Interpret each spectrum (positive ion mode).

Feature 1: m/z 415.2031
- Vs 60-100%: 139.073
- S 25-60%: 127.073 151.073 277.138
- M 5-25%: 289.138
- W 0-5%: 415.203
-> Not annotated. It comes off at 7.2 min.

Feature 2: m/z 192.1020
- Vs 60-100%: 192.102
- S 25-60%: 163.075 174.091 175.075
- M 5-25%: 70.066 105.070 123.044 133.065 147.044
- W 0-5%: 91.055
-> Composition C11H14NO2+; not identified further. Confidence 0.97. It comes off at 7.3 min.
Annotated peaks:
  70.066: C4H8N+
  91.055: C7H7+
  105.070: C8H9+
  123.044: C7H7O2+
  133.065: C9H9O+
  147.044: C9H7O2+
  163.075: C10H11O2+
  174.091: C11H12NO+
  175.075: C11H11O2+
  192.102: C11H14NO2+ (precursor)

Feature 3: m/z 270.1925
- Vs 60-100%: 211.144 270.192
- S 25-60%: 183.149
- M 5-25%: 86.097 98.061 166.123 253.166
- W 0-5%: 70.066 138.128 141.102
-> Likely formula C12H23N5O2 ([M+H]+, ion C12H24N5O2+). Likely class: Carboxylic acids and derivatives. Confidence 1.00. It comes off at 7.1 min.
Annotated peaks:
  86.097: C5H12N+
  98.061: C5H8NO+
  141.102: C7H13N2O+
  166.123: C10H16NO+
  183.149: C10H19N2O+
  211.144: C11H19N2O2+
  253.166: C12H21N4O2+
  270.192: C12H24N5O2+ (precursor)
Possible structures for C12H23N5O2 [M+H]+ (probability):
  cyclo(L-Leu-Arg), CC(C)CC1NC(=O)C(CCCNC(=N)N)NC1=O: 44%
  CCC(C)C1NC(=O)C(CCCNC(=N)N)NC1=O (in silico): 7%
  other: 49%

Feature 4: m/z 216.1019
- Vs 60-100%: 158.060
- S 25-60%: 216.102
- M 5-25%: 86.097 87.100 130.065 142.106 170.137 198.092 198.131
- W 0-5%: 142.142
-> Composition C13H14NO2+; not identified further. Confidence 1.00. It comes off at 7.0 min.
Annotated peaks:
  130.065: C9H8N+
  158.060: C10H8NO+
  198.092: C13H12NO+
  216.102: C13H14NO2+ (precursor)

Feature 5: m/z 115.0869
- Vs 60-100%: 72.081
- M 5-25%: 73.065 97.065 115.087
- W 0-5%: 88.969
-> Composition C5H11N2O+; not identified further. Confidence 0.96. It comes off at 7.0 min.
Annotated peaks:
  72.081: C4H10N+
  73.065: C4H9O+
  115.087: C5H11N2O+ (precursor)

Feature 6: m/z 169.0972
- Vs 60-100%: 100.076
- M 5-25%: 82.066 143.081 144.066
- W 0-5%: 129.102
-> Composition C8H13N2O2+; not identified further. May be an in-source fragment. Confidence 0.99. It comes off at 7.2 min.
Annotated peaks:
  82.066: C5H8N+
  100.076: C5H10NO+
  143.081: C6H11N2O2+

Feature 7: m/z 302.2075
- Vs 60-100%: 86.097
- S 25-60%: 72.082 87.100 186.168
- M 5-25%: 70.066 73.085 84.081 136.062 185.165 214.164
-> Likely formula C14H27N3O4 ([M+H]+, ion C14H28N3O4+). Confidence 0.98. It comes off at 7.2 min.
Annotated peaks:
  70.066: C4H8N+
  72.082: C4H10N+
  84.081: C5H10N+
  86.097: C5H12N+
  185.165: C10H21N2O+

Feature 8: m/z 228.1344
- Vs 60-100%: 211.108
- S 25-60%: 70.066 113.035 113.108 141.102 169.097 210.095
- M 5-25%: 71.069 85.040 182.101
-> Likely formula C10H17N3O3 ([M+H]+, ion C10H18N3O3+). Likely class: Carboxylic acids and derivatives. Confidence 0.87. It comes off at 7.1 min.
Annotated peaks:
  70.066: C4H8N+
  85.040: C3H5N2O+
  113.035: C4H5N2O2+
  113.108: C6H13N2+
  141.102: C7H13N2O+
  169.097: C8H13N2O2+
  211.108: C10H15N2O3+
Possible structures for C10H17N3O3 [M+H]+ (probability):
  Cordycedipeptide A, CCC(C)C1NC(=O)C(CC(N)=O)NC1=O: 39%
  CC(C)CC1NC(=O)C(CC(N)=O)NC1=O: 20%
  other: 41%

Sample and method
Sample origin: Streptomyces sp. 11-1-2
Instrument: Q Exactive
Preparation in this study: Agar plate cultures extracted with ethyl acetate, dried, redissolved in methanol; Vanquish UHPLC, C18 column, water/acetonitrile with formic acid gradient, Q Exactive Orbitrap, mixed polarity mode.
Time: 14 days
Strain: 11-1-2
Genotype: wild type
Medium: modified maltose-yeast extract-malt extract agar
Material: agar culture ethyl acetate extract
Dataset: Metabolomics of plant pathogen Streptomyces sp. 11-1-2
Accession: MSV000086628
